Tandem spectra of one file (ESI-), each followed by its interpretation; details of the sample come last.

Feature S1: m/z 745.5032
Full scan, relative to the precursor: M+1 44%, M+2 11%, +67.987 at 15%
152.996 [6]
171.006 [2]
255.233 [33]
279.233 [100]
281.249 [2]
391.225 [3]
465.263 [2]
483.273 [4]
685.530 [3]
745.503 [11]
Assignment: Level 3: PG 16:0_18:2 | C40H75O10P | [M-H]-. It comes off at 10.2 min. Collision energy 30.
Fragment ions: 152.996 = C3H6O5P-; 255.233 = C16H31O2-; 279.233 = C18H31O2-; 745.503 = precursor

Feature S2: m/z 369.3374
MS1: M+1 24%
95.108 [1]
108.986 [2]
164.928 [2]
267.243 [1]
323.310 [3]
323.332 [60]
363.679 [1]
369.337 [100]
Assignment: The ion is C23H45O3-. Class: Fatty Acyls. Estimated probability 0.99. It comes off at 10.3 min. Collision energy 30.
Fragment ions: 323.332 = C22H43O- loss of CH2O2; 369.337 = precursor

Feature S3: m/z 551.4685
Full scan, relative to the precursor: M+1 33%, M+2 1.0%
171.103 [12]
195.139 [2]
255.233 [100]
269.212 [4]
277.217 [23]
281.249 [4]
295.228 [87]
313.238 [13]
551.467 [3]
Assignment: The ion is C34H63O5-. Class: Fatty Acyls. Estimated probability 1.00. It comes off at 10.3 min. Collision energy 30.
Fragment ions: 171.103 = C9H15O3-; 255.233 = C16H31O2-; 277.217 = C18H29O2-; 295.228 = C18H31O3-; 313.238 = C18H33O4-; 551.467 = precursor

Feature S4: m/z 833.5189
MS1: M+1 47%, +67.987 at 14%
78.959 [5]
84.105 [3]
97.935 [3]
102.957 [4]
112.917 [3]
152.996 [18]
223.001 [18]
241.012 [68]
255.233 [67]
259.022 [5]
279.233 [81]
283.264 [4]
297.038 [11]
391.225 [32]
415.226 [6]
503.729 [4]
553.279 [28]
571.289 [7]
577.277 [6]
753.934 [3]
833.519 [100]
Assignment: [M-H]- of PI 16:0_18:2, C43H79O13P (rule-based lipid annotation). It comes off at 10.2 min. Collision energy 30.
Fragment ions: 78.959 = O3P-; 152.996 = C3H6O5P-; 223.001 = C6H8O7P-; 241.012 = C6H10O8P-; 255.233 = C16H31O2-; 259.022 = C6H12O9P-; 279.233 = C18H31O2-; 283.264 = C18H35O2-; 297.038 = C9H14O9P-; 553.279 = C25H46O11P-; 571.289 = C25H48O12P-; 577.277 = C27H46O11P-; 833.519 = precursor

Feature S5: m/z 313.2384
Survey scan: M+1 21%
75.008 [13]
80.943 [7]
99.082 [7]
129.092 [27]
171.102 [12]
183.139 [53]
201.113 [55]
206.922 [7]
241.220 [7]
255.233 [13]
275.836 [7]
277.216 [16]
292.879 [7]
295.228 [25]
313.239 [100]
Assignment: The ion is C18H33O4-. Class: Fatty Acyls. May be an in-source fragment. Estimated probability 1.00. It comes off at 10.2 min. Collision energy 30.
Fragment ions: 75.008 = C2H3O3-; 99.082 = C6H11O-; 129.092 = C7H13O2-; 171.102 = C9H15O3-; 183.139 = C11H19O2-; 201.113 = C10H17O4-; 255.233 = C16H31O2- loss of C2H2O2; 277.216 = C18H29O2- loss of 2 H2O; 295.228 = C18H31O3- loss of H2O; 313.239 = precursor

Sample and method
Sample origin: Helicoverpa armigera
MS platform: Thermo Fusion Tribrid Orbitrap
Study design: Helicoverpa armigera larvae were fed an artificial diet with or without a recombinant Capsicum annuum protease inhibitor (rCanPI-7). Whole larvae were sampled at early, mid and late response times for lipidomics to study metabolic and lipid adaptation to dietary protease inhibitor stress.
Sample: time: late response (48 h); medium: artificial diet; method: negative mode; treatment: artificial diet (control); material: whole larvae
Data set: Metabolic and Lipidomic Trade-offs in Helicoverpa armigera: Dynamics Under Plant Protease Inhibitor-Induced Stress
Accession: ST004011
